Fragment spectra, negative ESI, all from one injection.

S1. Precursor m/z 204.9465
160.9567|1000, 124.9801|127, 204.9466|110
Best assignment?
The ion is C7H3Cl2O3-. Class: Benzene and substituted derivatives. It comes off at 0.6 min. Collision energy 77.
Peaks:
  204.9466: C7H3Cl2O3- precursor
  160.9567: C6H3Cl2O-

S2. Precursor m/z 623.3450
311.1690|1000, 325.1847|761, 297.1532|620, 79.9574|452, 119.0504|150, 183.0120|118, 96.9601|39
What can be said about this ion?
The ion is C34H55O6S2-. Class: Benzene and substituted derivatives. Another ion of the same compound would help confirm this. It comes off at 0.6 min. Collision energy 77.
Peaks:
  325.1847: C18H29O3S-
  311.1690: C17H27O3S-
  297.1532: C16H25O3S-
  183.0120: C8H7O3S-
  119.0504: C8H7O-

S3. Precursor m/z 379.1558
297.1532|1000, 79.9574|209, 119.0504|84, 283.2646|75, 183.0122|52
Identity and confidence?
C18H28NaO5S-; most likely C17H28O3S as [M-H+HCOONa]-. No structure assigned. Class: Benzene and substituted derivatives. Another ion of the same compound would help confirm this. It comes off at 0.6 min. Collision energy 77.
Peaks:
  297.1532: C16H25O3S-
  183.0122: C8H7O3S-
  119.0504: C8H7O-

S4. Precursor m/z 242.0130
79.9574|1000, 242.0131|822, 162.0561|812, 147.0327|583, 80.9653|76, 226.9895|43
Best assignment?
C9H8NO5S-; most likely C9H9NO5S as [M-H]-. No structure assigned. Class: Organic sulfuric acids and derivatives. It comes off at 0.6 min. Collision energy 77.
Candidates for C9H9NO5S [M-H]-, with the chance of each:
  (6-methoxy-1H-indol-5-yl) hydrogen sulfate, COc1cc2[nH]ccc2cc1OS(=O)(=O)O: 19%
  COc1cc2cc[nH]c2cc1OS(=O)(=O)O (in silico): 5%
  COc1ccc2[nH]cc(OS(=O)(=O)O)c2c1 (in silico): 3%
  not listed: 73%
Peaks:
  242.0131: C9H8NO5S- precursor
  162.0561: C9H8NO2-
  147.0327: C8H5NO2-•
  80.9653: HO3S-

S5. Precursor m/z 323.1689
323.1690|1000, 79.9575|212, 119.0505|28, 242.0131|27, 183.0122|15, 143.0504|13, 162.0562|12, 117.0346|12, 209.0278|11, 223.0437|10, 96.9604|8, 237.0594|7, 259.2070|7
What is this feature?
C18H27O3S-; most likely C18H28O3S as [M-H]-. No structure assigned. It comes off at 0.6 min. Collision energy 77.
Peaks:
  323.1690: C18H27O3S- precursor
  223.0437: C11H11O3S-
  209.0278: C10H9O3S-
  183.0122: C8H7O3S-
  143.0504: C10H7O-
  119.0505: C8H7O-
  117.0346: C8H5O-

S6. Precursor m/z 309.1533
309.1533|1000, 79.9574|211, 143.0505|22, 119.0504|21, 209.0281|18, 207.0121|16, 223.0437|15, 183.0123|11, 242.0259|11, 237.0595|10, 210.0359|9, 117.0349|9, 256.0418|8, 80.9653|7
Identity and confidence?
C17H25O3S- fits the precursor and fragments; [M-H]- of C17H26O3S. Structure not assigned. It comes off at 0.6 min. Collision energy 77.
Peaks:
  309.1533: C17H25O3S- precursor
  237.0595: C12H13O3S-
  223.0437: C11H11O3S-
  209.0281: C10H9O3S-
  183.0123: C8H7O3S-
  143.0505: C10H7O-
  119.0504: C8H7O-
  117.0349: C8H5O-

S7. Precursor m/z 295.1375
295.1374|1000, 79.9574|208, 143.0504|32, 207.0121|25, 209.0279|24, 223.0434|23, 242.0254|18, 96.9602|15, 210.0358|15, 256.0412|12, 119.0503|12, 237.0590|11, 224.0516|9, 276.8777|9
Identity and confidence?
C16H23O3S-; most likely C16H24O3S as [M-H]-. No structure assigned. Class: Tetralins. It comes off at 0.6 min. Collision energy 77.
Peaks:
  295.1374: C16H23O3S- precursor
  237.0590: C12H13O3S-
  223.0434: C11H11O3S-
  209.0279: C10H9O3S-
  143.0504: C10H7O-
  119.0503: C8H7O-

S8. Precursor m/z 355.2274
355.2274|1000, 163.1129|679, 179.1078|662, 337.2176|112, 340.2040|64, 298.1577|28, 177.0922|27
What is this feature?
C23H31O3-; most likely C23H32O3 as [M-H]-. No structure assigned. Class: Benzene and substituted derivatives. It comes off at 0.6 min. Collision energy 77.
Candidates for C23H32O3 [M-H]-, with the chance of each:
  Cc1cc(Cc2cc(C)cc(C(C)(C)CO)c2O)c(O)c(C(C)(C)C)c1 (in silico): 7%
  Cc1cc(Cc2cc(CO)cc(C(C)(C)C)c2O)c(O)c(C(C)(C)C)c1 (in silico): 6%
  not listed: 87%
Peaks:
  355.2274: C23H31O3- precursor
  337.2176: C23H29O2-
  179.1078: C11H15O2-
  163.1129: C11H15O-

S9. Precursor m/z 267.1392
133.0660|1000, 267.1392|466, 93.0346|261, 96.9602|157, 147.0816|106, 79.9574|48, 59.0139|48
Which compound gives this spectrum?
The ion is C18H19O2-. It comes off at 0.6 min. Collision energy 77.
Peaks:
  267.1392: C18H19O2- precursor
  147.0816: C10H11O-
  133.0660: C9H9O-
  93.0346: C6H5O-
  59.0139: C2H3O2-

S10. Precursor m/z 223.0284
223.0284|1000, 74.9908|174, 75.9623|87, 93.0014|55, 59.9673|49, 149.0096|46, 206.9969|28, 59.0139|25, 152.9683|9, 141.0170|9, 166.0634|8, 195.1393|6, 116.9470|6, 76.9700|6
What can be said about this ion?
The ion is best explained as C7H11O6S-. It comes off at 0.7 min. Collision energy 77.
Peaks:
  223.0284: C7H11O6S- precursor
  206.9969: C6H7O6S-
  149.0096: C4H5O6-
  93.0014: C2H5O2S-
  74.9908: C2H3OS-
  59.0139: C2H3O2-

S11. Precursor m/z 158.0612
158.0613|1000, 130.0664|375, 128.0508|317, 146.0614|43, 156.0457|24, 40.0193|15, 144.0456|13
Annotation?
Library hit: Indole-3-acetaldehyde; C10H9NO; [M-H]-; O=CCc1c[nH]c2ccccc12. Compound class: Indoles and derivatives. It comes off at 0.7 min. Collision energy 77.
Peaks:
  158.0613: C10H8NO- precursor
  144.0456: C9H6NO-
  130.0664: C9H8N-
  128.0508: C9H6N-

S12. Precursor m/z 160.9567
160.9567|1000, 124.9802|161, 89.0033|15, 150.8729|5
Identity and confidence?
C6H3Cl2O-; most likely C6H4Cl2O as [M-H]-. No structure assigned. It comes off at 0.7 min. Collision energy 77.
Candidates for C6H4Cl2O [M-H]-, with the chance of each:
  3,4-Dichlorophenol, Oc1ccc(Cl)c(Cl)c1: 16%
  2,5-Dichlorophenol, Oc1cc(Cl)ccc1Cl: 14%
  2,4-Dichlorophenol, Oc1ccc(Cl)cc1Cl: 9%
  2,3-Dichlorophenol, Oc1cccc(Cl)c1Cl: 6%
  2,6-Dichlorophenol, Oc1c(Cl)cccc1Cl: 6%
  not listed: 49%

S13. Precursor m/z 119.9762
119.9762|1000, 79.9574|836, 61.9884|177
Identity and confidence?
The ion is C2H2NO3S-. It comes off at 0.7 min. Collision energy 77.

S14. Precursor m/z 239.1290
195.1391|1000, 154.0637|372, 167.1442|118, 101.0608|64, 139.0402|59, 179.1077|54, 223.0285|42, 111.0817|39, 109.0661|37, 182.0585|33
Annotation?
C13H19O4-; most likely C13H20O4 as [M-H]-. No structure assigned. It comes off at 0.7 min. Collision energy 77.
Candidates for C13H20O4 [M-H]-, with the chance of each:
  CC(C)CC(=O)C1=C(O)C(CC(C)C)OC1=O: 7%
  CC(C)(C)C(=O)C1(O)OC(=O)C=C1C(C)(C)C (in silico): 7%
  not listed: 86%
Peaks:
  195.1391: C12H19O2-
  179.1077: C11H15O2-
  167.1442: C11H19O-
  154.0637: C8H10O3-•
  139.0402: C7H7O3-
  101.0608: C5H9O2-

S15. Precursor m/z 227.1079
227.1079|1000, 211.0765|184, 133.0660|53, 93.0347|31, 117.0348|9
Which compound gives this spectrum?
The ion is C15H15O2-. Class: Benzene and substituted derivatives. It comes off at 0.7 min. Collision energy 77.
Peaks:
  227.1079: C15H15O2- precursor
  211.0765: C14H11O2-
  133.0660: C9H9O-
  117.0348: C8H5O-
  93.0347: C6H5O-

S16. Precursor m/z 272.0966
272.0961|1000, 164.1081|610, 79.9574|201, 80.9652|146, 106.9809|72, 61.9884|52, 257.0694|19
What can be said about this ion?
C12H18NO4S-; most likely C12H19NO4S as [M-H]-. No structure assigned. It comes off at 0.7 min. Collision energy 77.
Peaks:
  272.0961: C12H18NO4S- precursor
  164.1081: C10H14NO-
  106.9809: C2H3O3S-
  80.9652: HO3S-

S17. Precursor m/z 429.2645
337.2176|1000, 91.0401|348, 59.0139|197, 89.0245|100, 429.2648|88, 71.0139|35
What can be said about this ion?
Best ion formula, uncertain: C26H37O5-. It comes off at 0.7 min. Collision energy 77.
Peaks:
  429.2648: C26H37O5- precursor
  337.2176: C23H29O2-
  91.0401: C3H7O3-
  89.0245: C3H5O3-
  59.0139: C2H3O2-

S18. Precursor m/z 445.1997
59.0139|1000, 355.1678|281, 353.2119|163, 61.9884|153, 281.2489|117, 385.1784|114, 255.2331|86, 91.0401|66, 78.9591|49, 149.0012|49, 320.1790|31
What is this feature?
Level 4: C21H34O8P-. It comes off at 0.7 min. Collision energy 77.
Peaks:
  385.1784: C19H30O6P-
  355.1678: C18H28O5P-
  281.2489: C18H33O2-
  255.2331: C16H31O2-
  149.0012: C4H6O4P-
  91.0401: C3H7O3-
  78.9591: O3P-
  59.0139: C2H3O2-

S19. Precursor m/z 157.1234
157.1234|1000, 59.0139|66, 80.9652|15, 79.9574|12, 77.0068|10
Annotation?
C9H17O2-; most likely C9H18O2 as [M-H]-. No structure assigned. It comes off at 0.8 min. Collision energy 77.
Candidates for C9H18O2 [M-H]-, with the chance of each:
  3,5,5-trimethyl-hexanoic acid, CC(CC(=O)O)CC(C)(C)C: 17%
  not listed: 83%
Peaks:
  157.1234: C9H17O2- precursor
  59.0139: C2H3O2-

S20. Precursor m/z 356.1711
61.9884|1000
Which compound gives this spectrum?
The ion is C17H26NO7-. It comes off at 0.8 min. Collision energy 77.

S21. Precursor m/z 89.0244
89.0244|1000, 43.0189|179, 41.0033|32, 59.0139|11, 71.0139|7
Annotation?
The ion is C3H5O3-. It comes off at 0.8 min. Collision energy 77.
Peaks:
  89.0244: C3H5O3- precursor
  59.0139: C2H3O2-
  43.0189: C2H3O-
  41.0033: C2HO-

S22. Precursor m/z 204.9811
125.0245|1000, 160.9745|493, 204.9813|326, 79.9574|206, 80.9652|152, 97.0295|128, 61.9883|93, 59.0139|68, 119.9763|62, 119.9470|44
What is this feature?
The ion is C6H5O6S-. Class: Organic sulfuric acids and derivatives. It comes off at 0.8 min. Collision energy 77.
Peaks:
  204.9813: C6H5O6S- precursor
  125.0245: C6H5O3-
  97.0295: C5H5O2-
  80.9652: HO3S-
  59.0139: C2H3O2-

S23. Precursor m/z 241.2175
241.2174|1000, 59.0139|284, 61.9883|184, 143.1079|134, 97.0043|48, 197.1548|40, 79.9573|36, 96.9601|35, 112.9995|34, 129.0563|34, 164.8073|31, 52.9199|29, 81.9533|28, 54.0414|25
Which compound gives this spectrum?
The ion is C15H29O2-. Class: Fatty Acyls. It comes off at 0.9 min. Collision energy 77.
Peaks:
  241.2174: C15H29O2- precursor
  197.1548: C12H21O2-
  143.1079: C8H15O2-
  59.0139: C2H3O2-

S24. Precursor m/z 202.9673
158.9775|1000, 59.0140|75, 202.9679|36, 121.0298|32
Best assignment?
C8H5Cl2O2-; most likely C8H6Cl2O2 as [M-H]-. No structure assigned. It comes off at 0.9 min. Collision energy 77.
Peaks:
  202.9679: C8H5Cl2O2- precursor
  158.9775: C7H5Cl2-
  59.0140: C2H3O2-

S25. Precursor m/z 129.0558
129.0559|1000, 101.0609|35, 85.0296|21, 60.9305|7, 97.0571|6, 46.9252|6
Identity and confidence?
C6H9O3-; most likely C6H10O3 as [M-H]-. No structure assigned. It comes off at 1.0 min. Collision energy 77.
Candidates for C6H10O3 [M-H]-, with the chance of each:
  2-Oxohexanoic acid, CCCCC(=O)C(=O)O: 36%
  3,3-dimethyl-2-oxobutanoic acid, CC(C)(C)C(=O)C(=O)O: 16%
  4-methyl-2-oxopentanoic acid, CC(C)CC(=O)C(=O)O: 12%
  not listed: 36%
Peaks:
  129.0559: C6H9O3- precursor
  101.0609: C5H9O2-
  85.0296: C4H5O2-

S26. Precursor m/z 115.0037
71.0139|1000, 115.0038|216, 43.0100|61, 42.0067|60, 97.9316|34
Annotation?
The ion is C4H3O4-. It comes off at 1.0 min. Collision energy 77.
Peaks:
  115.0038: C4H3O4- precursor
  71.0139: C3H3O2-

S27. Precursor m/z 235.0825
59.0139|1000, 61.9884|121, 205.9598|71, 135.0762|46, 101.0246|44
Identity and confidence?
The ion is C9H15O7-. It comes off at 1.0 min. Collision energy 77.
Peaks:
  101.0246: C4H5O3-
  59.0139: C2H3O2-

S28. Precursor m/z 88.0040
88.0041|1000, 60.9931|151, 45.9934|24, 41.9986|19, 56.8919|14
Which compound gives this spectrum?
The ion is C2H2NO3-. Class: Carboxylic acids and derivatives. It comes off at 1.1 min. Collision energy 77.
Peaks:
  88.0041: C2H2NO3- precursor
  60.9931: CHO3-
  41.9986: CNO-

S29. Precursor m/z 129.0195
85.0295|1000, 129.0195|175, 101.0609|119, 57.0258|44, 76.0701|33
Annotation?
C5H5O4-; most likely C5H6O4 as [M-H]-. No structure assigned. It comes off at 1.1 min. Collision energy 77.
Candidates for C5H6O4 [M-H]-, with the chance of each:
  Itaconic acid, C=C(CC(=O)O)C(=O)O: 34%
  not listed: 66%
Peaks:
  129.0195: C5H5O4- precursor
  85.0295: C4H5O2-

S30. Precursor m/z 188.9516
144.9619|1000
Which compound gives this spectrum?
The ion is C7H3Cl2O2-. Class: Benzene and substituted derivatives. It comes off at 1.1 min. Collision energy 77.
Peaks:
  144.9619: C6H3Cl2-

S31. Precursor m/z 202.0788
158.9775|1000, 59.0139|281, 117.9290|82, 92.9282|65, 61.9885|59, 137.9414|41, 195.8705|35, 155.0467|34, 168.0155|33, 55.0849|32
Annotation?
No annotation. It comes off at 1.2 min. Collision energy 77.

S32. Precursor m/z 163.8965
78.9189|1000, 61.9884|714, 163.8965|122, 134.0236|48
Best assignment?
Unknown. It comes off at 1.2 min. Collision energy 77.

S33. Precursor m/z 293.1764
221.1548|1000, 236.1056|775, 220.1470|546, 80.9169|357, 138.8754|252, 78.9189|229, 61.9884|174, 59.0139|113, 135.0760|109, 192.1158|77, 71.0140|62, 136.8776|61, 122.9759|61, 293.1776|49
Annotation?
The ion is C17H25O4-. It comes off at 1.2 min. Collision energy 77.
Peaks:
  293.1776: C17H25O4- precursor
  236.1056: C13H16O4-•
  221.1548: C14H21O2-
  220.1470: C14H20O2-•
  71.0140: C3H3O2-
  59.0139: C2H3O2-

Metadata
Sample origin: Mus musculus
Acquired on: Thermo orbitrap exploris 240
Preparation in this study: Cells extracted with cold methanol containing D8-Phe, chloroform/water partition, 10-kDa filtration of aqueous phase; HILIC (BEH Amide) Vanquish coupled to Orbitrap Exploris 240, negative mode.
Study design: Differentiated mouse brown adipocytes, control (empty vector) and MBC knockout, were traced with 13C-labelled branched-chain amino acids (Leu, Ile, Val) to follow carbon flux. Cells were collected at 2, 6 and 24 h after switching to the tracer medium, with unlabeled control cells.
Genotype: MBC knockout
Material: differentiated brown adipocytes
Time: 24 h
Treatment: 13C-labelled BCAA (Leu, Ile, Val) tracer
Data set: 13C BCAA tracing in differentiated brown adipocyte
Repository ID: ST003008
